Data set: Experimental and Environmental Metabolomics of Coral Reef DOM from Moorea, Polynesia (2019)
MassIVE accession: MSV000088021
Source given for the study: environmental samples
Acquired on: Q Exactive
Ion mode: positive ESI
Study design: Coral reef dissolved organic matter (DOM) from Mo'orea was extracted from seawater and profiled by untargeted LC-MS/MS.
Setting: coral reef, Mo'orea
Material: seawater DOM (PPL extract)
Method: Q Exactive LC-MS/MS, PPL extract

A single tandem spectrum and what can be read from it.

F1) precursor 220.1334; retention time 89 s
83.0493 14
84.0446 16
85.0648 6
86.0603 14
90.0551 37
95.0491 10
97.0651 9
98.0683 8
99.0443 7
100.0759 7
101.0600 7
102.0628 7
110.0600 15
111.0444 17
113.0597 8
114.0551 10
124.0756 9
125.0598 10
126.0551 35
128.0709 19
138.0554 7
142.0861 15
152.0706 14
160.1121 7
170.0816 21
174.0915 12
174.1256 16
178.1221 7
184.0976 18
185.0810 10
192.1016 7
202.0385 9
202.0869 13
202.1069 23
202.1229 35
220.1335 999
Composition C13H18NO2+; not identified further. (p = 0.97).
Peak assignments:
220.1335: C13H18NO2+ precursor
202.1229: C13H16NO+
192.1016: C11H14NO2+
178.1221: C11H16NO+
174.0915: C11H12NO+
160.1121: C11H14N+
152.0706: C8H10NO2+
142.0861: C7H12NO2+
138.0554: C7H8NO2+
128.0709: C6H10NO2+
126.0551: C6H8NO2+
125.0598: C7H9O2+
124.0756: C7H10NO+
114.0551: C5H8NO2+
113.0597: C6H9O2+
111.0444: C6H7O2+
110.0600: C6H8NO+
101.0600: C5H9O2+
100.0759: C5H10NO+
99.0443: C5H7O2+
97.0651: C6H9O+
95.0491: C6H7O+
90.0551: C3H8NO2+
86.0603: C4H8NO+
85.0648: C5H9O+
84.0446: C4H6NO+
83.0493: C5H7O+
